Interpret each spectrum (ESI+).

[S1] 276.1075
mass = 60.0449; RelativeIntensity = 14 / mass = 70.0655; RelativeIntensity = 18 / mass = 72.0811; RelativeIntensity = 23 / mass = 84.0446; RelativeIntensity = 181; label = C4H6NO+ (C7H12O6 lost) / mass = 84.0810; RelativeIntensity = 33 / mass = 86.0965; RelativeIntensity = 12 / mass = 96.0443; RelativeIntensity = 45; label = C5H6NO+ (C6H12O6 lost) / mass = 97.0285; RelativeIntensity = 21 / mass = 98.0601; RelativeIntensity = 63; label = C5H8NO+ (C6H10O6 lost) / mass = 109.0287; RelativeIntensity = 37 / mass = 125.0713; RelativeIntensity = 14 / mass = 126.0551; RelativeIntensity = 372; label = C6H8NO2+ (C5H10O5 lost) / mass = 127.0389; RelativeIntensity = 12 / mass = 129.1026; RelativeIntensity = 25 / mass = 136.0759; RelativeIntensity = 14 / mass = 138.0551; RelativeIntensity = 999; label = C7H8NO2+ (C4H10O5 lost) / mass = 139.0586; RelativeIntensity = 46 / mass = 144.0657; RelativeIntensity = 210; label = C6H10NO3+ (C5H8O4 lost) / mass = 159.0285; RelativeIntensity = 23 / mass = 168.0657; RelativeIntensity = 141; label = C8H10NO3+ (C3H8O4 lost) / mass = 186.0764; RelativeIntensity = 89; label = C8H12NO4+ (C3H6O3 lost) / mass = 276.1091; RelativeIntensity = 27; label = C11H18NO7+ (precursor)
What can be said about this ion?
Composition C11H18NO7+; not identified further. Class: Organooxygen compounds. Retention time: 22 s.

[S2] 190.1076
mass = 55.0547; RelativeIntensity = 242; label = C4H7+ (C4H9NO4 lost) / mass = 72.0812; RelativeIntensity = 999; label = C4H10N+ (C4H6O4 lost) / mass = 82.0653; RelativeIntensity = 465; label = C5H8N+ (C3H8O4 lost) / mass = 83.0496; RelativeIntensity = 146; label = C5H7O+ (C3H9NO3 lost) / mass = 84.0445; RelativeIntensity = 119; label = C4H6NO+ (C4H10O3 lost) / mass = 84.0810; RelativeIntensity = 538; label = C5H10N+ (C3H6O4 lost) / mass = 84.9597; RelativeIntensity = 110 / mass = 85.0650; RelativeIntensity = 224; label = C5H9O+ (C3H7NO3 lost) / mass = 86.0965; RelativeIntensity = 505; label = C5H12N+ (C3H4O4 lost) / mass = 90.0912; RelativeIntensity = 196; label = C4H12NO+ (C4H4O3 lost) / mass = 100.0760; RelativeIntensity = 433; label = C5H10NO+ (C3H6O3 lost) / mass = 101.0597; RelativeIntensity = 894; label = C5H9O2+ (C3H7NO2 lost) / mass = 112.0757; RelativeIntensity = 244; label = C6H10NO+ (C2H6O3 lost) / mass = 118.0864; RelativeIntensity = 177; label = C5H12NO2+ (C3H4O2 lost) / mass = 130.0863; RelativeIntensity = 455; label = C6H12NO2+ (C2H4O2 lost) / mass = 144.1017; RelativeIntensity = 583; label = C7H14NO2+ (CH2O2 lost) / mass = 144.1387; RelativeIntensity = 250 / mass = 145.0648; RelativeIntensity = 130 / mass = 154.0867; RelativeIntensity = 796; label = C8H12NO2+ (2 H2O lost) / mass = 154.1229; RelativeIntensity = 868 / mass = 172.0968; RelativeIntensity = 635; label = C8H14NO3+ (H2O lost) / mass = 172.1335; RelativeIntensity = 658
Which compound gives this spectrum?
Composition C8H16NO4+; not identified further. Class: Carboxylic acids and derivatives. Retention time: 27 s.

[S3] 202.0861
mass = 54.0490; RelativeIntensity = 44 / mass = 66.9823; RelativeIntensity = 46 / mass = 132.9697; RelativeIntensity = 66 / mass = 160.0762; RelativeIntensity = 813; label = C10H10NO+ (C2H2O lost) / mass = 184.0759; RelativeIntensity = 270; label = C12H10NO+ (H2O lost) / mass = 202.0866; RelativeIntensity = 999; label = C12H12NO2+ (precursor)
Identity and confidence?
Ion C12H12NO2+; neutral C12H11NO2, RDBE 8; structure open. Retention time: 112 s.

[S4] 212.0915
mass = 55.0548; RelativeIntensity = 304; label = C4H7+ (C6H7NO4 lost) / mass = 70.0656; RelativeIntensity = 187; label = C4H8N+ (C6H6O4 lost) / mass = 72.0812; RelativeIntensity = 56; label = C4H10N+ (C6H4O4 lost) / mass = 82.0656; RelativeIntensity = 45; label = C5H8N+ (C5H6O4 lost) / mass = 83.0495; RelativeIntensity = 168; label = C5H7O+ (C5H7NO3 lost) / mass = 84.0811; RelativeIntensity = 68; label = C5H10N+ (C5H4O4 lost) / mass = 88.0757; RelativeIntensity = 49; label = C4H10NO+ (C6H4O3 lost) / mass = 101.0599; RelativeIntensity = 575; label = C5H9O2+ (C5H5NO2 lost) / mass = 109.0768; RelativeIntensity = 44 / mass = 112.0395; RelativeIntensity = 999; label = C5H6NO2+ (C5H8O2 lost) / mass = 120.0814; RelativeIntensity = 49; label = C8H10N+ (C2H4O4 lost) / mass = 134.0603; RelativeIntensity = 59; label = C8H8NO+ (C2H6O3 lost) / mass = 152.0706; RelativeIntensity = 311; label = C8H10NO2+ (C2H4O2 lost) / mass = 153.1030; RelativeIntensity = 45 / mass = 166.0858; RelativeIntensity = 55; label = C9H12NO2+ (CH2O2 lost) / mass = 167.1181; RelativeIntensity = 280 / mass = 169.0967; RelativeIntensity = 63 / mass = 184.1198; RelativeIntensity = 61 / mass = 189.0077; RelativeIntensity = 173 / mass = 194.0795; RelativeIntensity = 43 / mass = 195.1131; RelativeIntensity = 60 / mass = 212.0913; RelativeIntensity = 897; label = C10H14NO4+ (precursor)
What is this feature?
Likely formula C10H13NO4 ([M+H]+, ion C10H14NO4+). Retention time: 26 s.

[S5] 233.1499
mass = 56.0501; RelativeIntensity = 93; label = C3H6N+ (C7H15NO4 lost) / mass = 58.0657; RelativeIntensity = 84; label = C3H8N+ (C7H13NO4 lost) / mass = 74.0604; RelativeIntensity = 999; label = C3H8NO+ (C7H13NO3 lost) / mass = 84.0811; RelativeIntensity = 54; label = C5H10N+ (C5H11NO4 lost) / mass = 84.9601; RelativeIntensity = 139 / mass = 86.0967; RelativeIntensity = 347; label = C5H12N+ (C5H9NO4 lost) / mass = 101.0599; RelativeIntensity = 35 / mass = 101.0713; RelativeIntensity = 42; label = C4H9N2O+ (C6H12O3 lost) / mass = 112.0758; RelativeIntensity = 46; label = C6H10NO+ (C4H11NO3 lost) / mass = 116.0703; RelativeIntensity = 47; label = C5H10NO2+ (C5H11NO2 lost) / mass = 132.1020; RelativeIntensity = 299; label = C6H14NO2+ (C4H7NO2 lost) / mass = 138.0914; RelativeIntensity = 36 / mass = 156.1021; RelativeIntensity = 303; label = C8H14NO2+ (C2H7NO2 lost) / mass = 158.9277; RelativeIntensity = 51 / mass = 174.1125; RelativeIntensity = 237; label = C8H16NO3+ (C2H5NO lost) / mass = 176.9382; RelativeIntensity = 52 / mass = 187.1446; RelativeIntensity = 292; label = C9H19N2O2+ (CH2O2 lost) / mass = 192.1237; RelativeIntensity = 151; label = C8H18NO4+ (C2H3N lost) / mass = 204.9336; RelativeIntensity = 117 / mass = 215.1390; RelativeIntensity = 107; label = C10H19N2O3+ (H2O lost) / mass = 216.1233; RelativeIntensity = 375; label = C10H18NO4+ (NH3 lost) / mass = 233.1500; RelativeIntensity = 122; label = C10H21N2O4+ (precursor)
Identity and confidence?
Likely formula C10H20N2O4 ([M+H]+, ion C10H21N2O4+). Class: Carboxylic acids and derivatives. Retention time: 32 s.

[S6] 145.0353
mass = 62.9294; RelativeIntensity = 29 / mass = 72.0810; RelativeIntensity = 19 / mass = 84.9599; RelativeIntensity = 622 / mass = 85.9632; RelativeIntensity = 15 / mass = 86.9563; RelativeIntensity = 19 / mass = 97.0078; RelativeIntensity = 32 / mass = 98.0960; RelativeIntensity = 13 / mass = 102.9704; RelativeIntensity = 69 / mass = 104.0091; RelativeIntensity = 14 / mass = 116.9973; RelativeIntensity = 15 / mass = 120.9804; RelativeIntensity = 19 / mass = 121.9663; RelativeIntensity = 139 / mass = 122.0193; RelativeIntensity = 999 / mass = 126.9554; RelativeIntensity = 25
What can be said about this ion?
Unknown. Retention time: 73 s.

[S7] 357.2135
mass = 70.0655; RelativeIntensity = 999; label = C4H8N+ / mass = 86.0966; RelativeIntensity = 54; label = C5H12N+ / mass = 97.1240; RelativeIntensity = 38 / mass = 129.1022; RelativeIntensity = 45; label = C6H13N2O+ / mass = 141.1022; RelativeIntensity = 583; label = C7H13N2O+ / mass = 143.0816; RelativeIntensity = 65; label = C6H11N2O2+ / mass = 169.0976; RelativeIntensity = 633; label = C8H13N2O2+ (C8H16N2O3 lost) / mass = 189.1230; RelativeIntensity = 58; label = C8H17N2O3+ (C8H12N2O2 lost) / mass = 208.0549; RelativeIntensity = 41 / mass = 240.1355; RelativeIntensity = 193; label = C11H18N3O3+ (C5H11NO2 lost) / mass = 244.1300; RelativeIntensity = 46; label = C10H18N3O4+ (C6H11NO lost) / mass = 357.2140; RelativeIntensity = 158; label = C16H29N4O5+ (precursor)
Best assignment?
Likely formula C16H28N4O5 ([M+H]+, ion C16H29N4O5+). Class: Polypeptides. Retention time: 34 s.
Candidates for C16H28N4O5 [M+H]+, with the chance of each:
  CC(NC(=O)C(C)NC(=O)C1CCCN1)C(=O)NC(C(=O)O)C(C)C (in silico): 0.22
  something else: 0.78

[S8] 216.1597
mass = 55.0548; RelativeIntensity = 41; label = C4H7+ (C7H15NO3 lost) / mass = 56.9653; RelativeIntensity = 16 / mass = 70.0655; RelativeIntensity = 143; label = C4H8N+ (C7H14O3 lost) / mass = 72.0811; RelativeIntensity = 999; label = C4H10N+ (C7H12O3 lost) / mass = 73.0843; RelativeIntensity = 20 / mass = 83.0493; RelativeIntensity = 12 / mass = 84.0809; RelativeIntensity = 53; label = C5H10N+ (C6H12O3 lost) / mass = 84.9600; RelativeIntensity = 118 / mass = 86.0967; RelativeIntensity = 18 / mass = 95.0603; RelativeIntensity = 52 / mass = 98.0967; RelativeIntensity = 12 / mass = 101.0599; RelativeIntensity = 13 / mass = 102.9701; RelativeIntensity = 17 / mass = 116.0707; RelativeIntensity = 356; label = C5H10NO2+ (C6H12O lost) / mass = 117.0744; RelativeIntensity = 61 / mass = 118.0860; RelativeIntensity = 36 / mass = 129.1020; RelativeIntensity = 16 / mass = 154.1233; RelativeIntensity = 97; label = C9H16NO+ (C2H6O2 lost) / mass = 156.1026; RelativeIntensity = 11 / mass = 171.1496; RelativeIntensity = 13 / mass = 198.1494; RelativeIntensity = 106; label = C11H20NO2+ (H2O lost) / mass = 216.1598; RelativeIntensity = 881; label = C11H22NO3+ (precursor)
What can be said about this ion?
Likely formula C11H21NO3 ([M+H]+, ion C11H22NO3+). Class: Carboxylic acids and derivatives. Retention time: 25 s.

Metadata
Sample origin: Rattus norvegicus
Acquired on: Q Exactive
Study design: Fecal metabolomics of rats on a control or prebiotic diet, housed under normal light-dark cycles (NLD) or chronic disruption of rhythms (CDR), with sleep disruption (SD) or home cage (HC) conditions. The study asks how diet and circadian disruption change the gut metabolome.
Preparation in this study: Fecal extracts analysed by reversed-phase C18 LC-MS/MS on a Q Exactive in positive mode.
Setting: normal light-dark cycle
Material: feces
Treatment: control diet
Dataset: ONR Primary - Rat - fecal
Accession: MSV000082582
